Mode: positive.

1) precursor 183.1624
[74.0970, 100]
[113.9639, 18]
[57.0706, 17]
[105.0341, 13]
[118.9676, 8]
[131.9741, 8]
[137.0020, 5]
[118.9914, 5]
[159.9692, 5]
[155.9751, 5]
Not annotated. Observed at 9.5 min.

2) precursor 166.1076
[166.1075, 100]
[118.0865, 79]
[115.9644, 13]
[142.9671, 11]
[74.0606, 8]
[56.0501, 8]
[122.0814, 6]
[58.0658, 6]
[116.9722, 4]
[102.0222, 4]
Composition C6H16NO4+; not identified further. Estimated probability 0.93. Observed at 9.5 min.
Ranked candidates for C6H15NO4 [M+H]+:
2-hydroxy-N,N-bis(2-hydroxyethyl)ethanamine oxide, [O-][N+](CCO)(CCO)CCO: 0.48
none of these: 0.52
Peak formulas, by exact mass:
166.1075 precursor
122.0814 C4H12NO3+ loss of C2H4O
118.0865 C5H12NO2+ loss of CH4O2
74.0606 C3H8NO+ loss of C3H8O3
58.0658 C3H8N+ loss of C3H8O4
56.0501 C3H6N+ loss of C3H10O4

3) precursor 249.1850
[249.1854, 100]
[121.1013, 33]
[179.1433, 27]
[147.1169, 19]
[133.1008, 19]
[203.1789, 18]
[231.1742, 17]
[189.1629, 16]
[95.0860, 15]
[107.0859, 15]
Composition C16H25O2+; not identified further. Estimated probability 1.00. Observed at 9.5 min.
Peak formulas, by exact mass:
249.1854 precursor
231.1742 C16H23O+ loss of H2O
179.1433 C12H19O+ loss of C4H6O
147.1169 C11H15+ loss of C5H10O2
133.1008 C10H13+ loss of C6H12O2
121.1013 C9H13+ loss of C7H12O2
107.0859 C8H11+ loss of C8H14O2
95.0860 C7H11+ loss of C9H14O2

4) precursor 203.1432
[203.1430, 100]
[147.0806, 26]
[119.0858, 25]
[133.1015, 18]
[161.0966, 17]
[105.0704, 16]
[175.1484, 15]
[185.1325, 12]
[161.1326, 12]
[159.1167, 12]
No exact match. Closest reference: Dihydrojasmonic Acid, CCCCCC1C(=O)CCC1CC(=O)O ([M+H-2H2O]+ 177.1274), shifted by +26.0157 (+C2H2). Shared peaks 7, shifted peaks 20. That gives C14H19O+. Reads as C2H2 more (two carbons and a double bond). The formula is firmer than the structure. Observed at 9.5 min.
Peak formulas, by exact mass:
203.1430 precursor
185.1325 C14H17+ loss of H2O
175.1484 C13H19+ loss of CO
161.1326 C12H17+ loss of C2H2O
161.0966 C11H13O+ loss of C3H6
159.1167 C12H15+ loss of C2H4O
147.0806 C10H11O+ loss of C4H8
133.1015 C10H13+ loss of C4H6O
119.0858 C9H11+ loss of C5H8O
105.0704 C8H9+ loss of C6H10O

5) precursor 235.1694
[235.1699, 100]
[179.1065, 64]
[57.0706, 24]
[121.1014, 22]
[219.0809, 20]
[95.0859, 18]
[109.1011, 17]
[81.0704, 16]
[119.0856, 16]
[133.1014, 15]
Composition C15H23O2+; not identified further. Estimated probability 1.00. Observed at 9.6 min.
Peak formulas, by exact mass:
235.1699 precursor
179.1065 C11H15O2+ loss of C4H8
133.1014 C10H13+ loss of C5H10O2
121.1014 C9H13+ loss of C6H10O2
119.0856 C9H11+ loss of C6H12O2
109.1011 C8H13+ loss of C7H10O2
95.0859 C7H11+ loss of C8H12O2
81.0704 C6H9+ loss of C9H14O2
57.0706 C4H9+ loss of C11H14O2

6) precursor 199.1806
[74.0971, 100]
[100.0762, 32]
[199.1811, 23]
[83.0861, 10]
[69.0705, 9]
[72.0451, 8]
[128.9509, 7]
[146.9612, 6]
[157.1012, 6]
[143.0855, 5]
Likely formula C11H22N2O ([M+H]+, ion C11H23N2O+). Likely class: Organic carbonic acids and derivatives. Estimated probability 0.93. Observed at 9.6 min.
Ranked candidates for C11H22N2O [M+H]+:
3-cyclohexyl-1,1-diethylurea, CCN(CC)C(=O)NC1CCCCC1: 0.20
none of these: 0.80
Peak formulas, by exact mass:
199.1811 precursor
100.0762 C5H10NO+ loss of C6H13N
83.0861 C6H11+ loss of C5H12N2O
74.0971 C4H12N+ loss of C7H11NO
72.0451 C3H6NO+ loss of C8H17N
69.0705 C5H9+ loss of C6H14N2O

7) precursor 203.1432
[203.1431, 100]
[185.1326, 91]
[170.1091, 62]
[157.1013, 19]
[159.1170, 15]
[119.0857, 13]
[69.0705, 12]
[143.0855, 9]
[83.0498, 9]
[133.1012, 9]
Composition C14H19O+; not identified further. Estimated probability 1.00. Observed at 9.6 min.
Peak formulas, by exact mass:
203.1431 precursor
185.1326 C14H17+ loss of H2O
170.1091 C13H14+•
159.1170 C12H15+ loss of C2H4O
157.1013 C12H13+ loss of C2H6O
143.0855 C11H11+ loss of C3H8O
133.1012 C10H13+ loss of C4H6O
119.0857 C9H11+ loss of C5H8O
83.0498 C5H7O+ loss of C9H12
69.0705 C5H9+ loss of C9H10O

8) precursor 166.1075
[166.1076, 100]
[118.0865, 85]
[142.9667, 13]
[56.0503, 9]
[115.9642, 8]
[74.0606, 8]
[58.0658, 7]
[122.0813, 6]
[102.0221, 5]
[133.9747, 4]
Composition C6H16NO4+; not identified further. Estimated probability 0.93. Observed at 9.7 min.
Ranked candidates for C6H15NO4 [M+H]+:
2-hydroxy-N,N-bis(2-hydroxyethyl)ethanamine oxide, [O-][N+](CCO)(CCO)CCO: 0.48
none of these: 0.52
Peak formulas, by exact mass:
166.1076 precursor
122.0813 C4H12NO3+ loss of C2H4O
118.0865 C5H12NO2+ loss of CH4O2
74.0606 C3H8NO+ loss of C3H8O3
58.0658 C3H8N+ loss of C3H8O4
56.0503 C3H6N+ loss of C3H10O4

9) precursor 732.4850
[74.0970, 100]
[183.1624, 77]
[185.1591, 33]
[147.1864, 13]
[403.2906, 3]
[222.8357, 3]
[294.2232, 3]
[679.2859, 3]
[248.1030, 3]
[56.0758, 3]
Unassigned. Observed at 9.7 min.

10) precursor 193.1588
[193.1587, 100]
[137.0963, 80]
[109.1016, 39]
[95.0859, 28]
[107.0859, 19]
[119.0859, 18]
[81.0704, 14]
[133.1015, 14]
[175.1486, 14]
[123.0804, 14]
Likely formula C13H20O ([M+H]+, ion C13H21O+). Estimated probability 0.80. Observed at 9.7 min.
Ranked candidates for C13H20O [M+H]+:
beta-ionone, CC(=O)C=CC1=C(C)CCCC1(C)C: 0.29
2-methyl-3-(2,6,6-trimethylcyclohex-2-en-1-yl)prop-2-enal, CC(C=O)=CC1C(C)=CCCC1(C)C: 0.04
3a,6-dimethyl-6a-propan-2-yl-3,4-dihydro-1H-pentalen-2-one, CC1=CCC2(C)CC(=O)CC12C(C)C: 0.04
CC(C)=C1CCC2(C)CC(=O)CC12C: 0.03
none of these: 0.60
Peak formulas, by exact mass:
193.1587 precursor
175.1486 C13H19+ loss of H2O
137.0963 C9H13O+ loss of C4H8
133.1015 C10H13+ loss of C3H8O
123.0804 C8H11O+ loss of C5H10
119.0859 C9H11+ loss of C4H10O
109.1016 C8H13+ loss of C5H8O
107.0859 C8H11+ loss of C5H10O
95.0859 C7H11+ loss of C6H10O
81.0704 C6H9+ loss of C7H12O

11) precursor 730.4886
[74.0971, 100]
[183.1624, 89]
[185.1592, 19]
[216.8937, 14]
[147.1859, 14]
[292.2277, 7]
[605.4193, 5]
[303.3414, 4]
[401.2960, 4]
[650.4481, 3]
No annotation. Observed at 9.8 min.

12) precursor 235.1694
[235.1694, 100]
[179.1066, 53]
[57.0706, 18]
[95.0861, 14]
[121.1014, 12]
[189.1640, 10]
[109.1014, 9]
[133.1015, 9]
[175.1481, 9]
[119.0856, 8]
Likely formula C15H22O2 ([M+H]+, ion C15H23O2+). Estimated probability 0.94. Observed at 9.8 min.
Ranked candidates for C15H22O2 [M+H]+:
3,5-Ditert-butyl-4-hydroxybenzaldehyde, CC(C)(C)c1cc(C=O)cc(C(C)(C)C)c1O: 0.21
3,5-Di-tert-butylsalicylaldehyde, CC(C)(C)c1cc(C=O)c(O)c(C(C)(C)C)c1: 0.13
3,5-Di-tert-butylbenzoic acid, CC(C)(C)c1cc(C(=O)O)cc(C(C)(C)C)c1: 0.04
none of these: 0.62
Peak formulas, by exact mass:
235.1694 precursor
189.1640 C14H21+ loss of CH2O2
179.1066 C11H15O2+ loss of C4H8
175.1481 C13H19+ loss of C2H4O2
133.1015 C10H13+ loss of C5H10O2
121.1014 C9H13+ loss of C6H10O2
119.0856 C9H11+ loss of C6H12O2
109.1014 C8H13+ loss of C7H10O2
95.0861 C7H11+ loss of C8H12O2
57.0706 C4H9+ loss of C11H14O2

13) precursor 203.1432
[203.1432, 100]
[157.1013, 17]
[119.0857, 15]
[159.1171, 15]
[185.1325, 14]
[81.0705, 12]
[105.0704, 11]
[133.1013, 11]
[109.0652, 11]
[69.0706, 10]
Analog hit: Dihydrojasmonic Acid | CCCCCC1C(=O)CCC1CC(=O)O | [M+H-2H2O]+ | delta +26.0157 | +C2H2. (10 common, 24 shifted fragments) Ion formula C14H19O+. Suggests C2H2 more (two carbons and a double bond). The scaffold is a hypothesis. Observed at 9.8 min.
Peak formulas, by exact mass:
203.1432 precursor
185.1325 C14H17+ loss of H2O
159.1171 C12H15+ loss of C2H4O
157.1013 C12H13+ loss of C2H6O
133.1013 C10H13+ loss of C4H6O
119.0857 C9H11+ loss of C5H8O
109.0652 C7H9O+ loss of C7H10
105.0704 C8H9+ loss of C6H10O
81.0705 C6H9+ loss of C8H10O
69.0706 C5H9+ loss of C9H10O

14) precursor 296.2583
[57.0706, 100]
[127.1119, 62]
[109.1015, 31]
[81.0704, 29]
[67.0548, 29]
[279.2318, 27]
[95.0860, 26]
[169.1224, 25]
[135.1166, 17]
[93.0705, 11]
Composition C18H34NO2+; not identified further. Estimated probability 0.99. Observed at 9.9 min.
Peak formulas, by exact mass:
169.1224 C10H17O2+ loss of C8H17N
135.1166 C10H15+ loss of C8H19NO2
127.1119 C8H15O+ loss of C10H19NO
109.1015 C8H13+ loss of C10H21NO2
95.0860 C7H11+
93.0705 C7H9+
81.0704 C6H9+
67.0548 C5H7+
57.0706 C4H9+

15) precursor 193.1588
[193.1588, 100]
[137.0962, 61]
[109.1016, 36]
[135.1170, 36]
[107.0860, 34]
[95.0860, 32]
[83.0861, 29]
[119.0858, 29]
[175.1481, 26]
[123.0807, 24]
Level 3: related to the [M+H-H2O]+ ion of 2-Methyl-6-methylidene-9-propan-2-yl-11-oxatricyclo[6.2.1.01,5]undecan-8-ol, C=C1CC2(O)OC3(CC2C(C)C)C(C)CCC13, with -C2H2 (-26.0157 Da). (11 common, 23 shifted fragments) That gives C13H21O+. The link is tentative. Observed at 9.9 min.
Peak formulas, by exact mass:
193.1588 precursor
175.1481 C13H19+ loss of H2O
137.0962 C9H13O+ loss of C4H8
135.1170 C10H15+ loss of C3H6O
123.0807 C8H11O+ loss of C5H10
119.0858 C9H11+ loss of C4H10O
109.1016 C8H13+ loss of C5H8O
107.0860 C8H11+ loss of C5H10O
95.0860 C7H11+ loss of C6H10O
83.0861 C6H11+ loss of C7H10O

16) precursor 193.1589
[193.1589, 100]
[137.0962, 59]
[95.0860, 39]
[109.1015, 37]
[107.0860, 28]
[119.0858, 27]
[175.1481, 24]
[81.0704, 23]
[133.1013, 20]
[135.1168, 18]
Likely formula C13H20O ([M+H]+, ion C13H21O+). Estimated probability 0.80. Observed at 10.0 min.
Ranked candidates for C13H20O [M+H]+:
beta-ionone, CC(=O)C=CC1=C(C)CCCC1(C)C: 0.29
2-methyl-3-(2,6,6-trimethylcyclohex-2-en-1-yl)prop-2-enal, CC(C=O)=CC1C(C)=CCCC1(C)C: 0.04
3a,6-dimethyl-6a-propan-2-yl-3,4-dihydro-1H-pentalen-2-one, CC1=CCC2(C)CC(=O)CC12C(C)C: 0.04
CC(C)=C1CCC2(C)CC(=O)CC12C: 0.03
none of these: 0.60
Peak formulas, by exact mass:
193.1589 precursor
175.1481 C13H19+ loss of H2O
137.0962 C9H13O+ loss of C4H8
135.1168 C10H15+ loss of C3H6O
133.1013 C10H13+ loss of C3H8O
119.0858 C9H11+ loss of C4H10O
109.1015 C8H13+ loss of C5H8O
107.0860 C8H11+ loss of C5H10O
95.0860 C7H11+ loss of C6H10O
81.0704 C6H9+ loss of C7H12O

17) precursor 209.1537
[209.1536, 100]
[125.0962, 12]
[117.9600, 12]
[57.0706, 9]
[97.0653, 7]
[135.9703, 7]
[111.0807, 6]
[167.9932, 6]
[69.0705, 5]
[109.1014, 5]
Composition C13H21O2+; not identified further. Estimated probability 1.00. Observed at 10.0 min.
Peak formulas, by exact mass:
209.1536 precursor
125.0962 C8H13O+ loss of C5H8O
111.0807 C7H11O+ loss of C6H10O
109.1014 C8H13+ loss of C5H8O2
97.0653 C6H9O+ loss of C7H12O
69.0705 C5H9+ loss of C8H12O2
57.0706 C4H9+ loss of C9H12O2

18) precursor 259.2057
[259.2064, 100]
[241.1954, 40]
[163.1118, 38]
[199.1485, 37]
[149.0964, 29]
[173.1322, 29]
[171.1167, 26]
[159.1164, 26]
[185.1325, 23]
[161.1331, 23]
Composition C18H27O+; not identified further. Estimated probability 1.00. Observed at 10.1 min.
Peak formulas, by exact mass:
259.2064 precursor
241.1954 C18H25+ loss of H2O
199.1485 C15H19+ loss of C3H8O
185.1325 C14H17+ loss of C4H10O
173.1322 C13H17+ loss of C5H10O
171.1167 C13H15+ loss of C5H12O
163.1118 C11H15O+ loss of C7H12
161.1331 C12H17+ loss of C6H10O
159.1164 C12H15+ loss of C6H12O
149.0964 C10H13O+ loss of C8H14

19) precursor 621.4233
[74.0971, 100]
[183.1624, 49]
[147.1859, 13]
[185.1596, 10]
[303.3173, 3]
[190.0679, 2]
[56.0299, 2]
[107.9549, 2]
No annotation. Observed at 10.1 min.

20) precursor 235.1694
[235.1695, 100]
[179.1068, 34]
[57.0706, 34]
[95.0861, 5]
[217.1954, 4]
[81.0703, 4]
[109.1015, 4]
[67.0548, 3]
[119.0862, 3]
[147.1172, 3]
Likely formula C15H22O2 ([M+H]+, ion C15H23O2+). Estimated probability 0.99. Observed at 10.2 min.
Ranked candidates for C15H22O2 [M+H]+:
3,5-Ditert-butyl-4-hydroxybenzaldehyde, CC(C)(C)c1cc(C=O)cc(C(C)(C)C)c1O: 0.22
3,5-Di-tert-butylsalicylaldehyde, CC(C)(C)c1cc(C=O)c(O)c(C(C)(C)C)c1: 0.13
3,5-Di-tert-butylbenzoic acid, CC(C)(C)c1cc(C(=O)O)cc(C(C)(C)C)c1: 0.04
none of these: 0.61
Peak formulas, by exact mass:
235.1695 precursor
179.1068 C11H15O2+ loss of C4H8
147.1172 C11H15+ loss of C4H8O2
119.0862 C9H11+ loss of C6H12O2
109.1015 C8H13+ loss of C7H10O2
95.0861 C7H11+ loss of C8H12O2
81.0703 C6H9+ loss of C9H14O2
67.0548 C5H7+ loss of C10H16O2
57.0706 C4H9+ loss of C11H14O2

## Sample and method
Source given for the study: environmental samples
Instrument: Q Exactive HF
Preparation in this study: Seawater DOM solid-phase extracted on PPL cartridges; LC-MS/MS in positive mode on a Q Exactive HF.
Sample metadata: method: LC-MS/MS positive mode, Q Exactive HF; setting: incubation experiment E1; material: seawater dissolved organic matter; extract: PPL solid-phase extraction
Dataset: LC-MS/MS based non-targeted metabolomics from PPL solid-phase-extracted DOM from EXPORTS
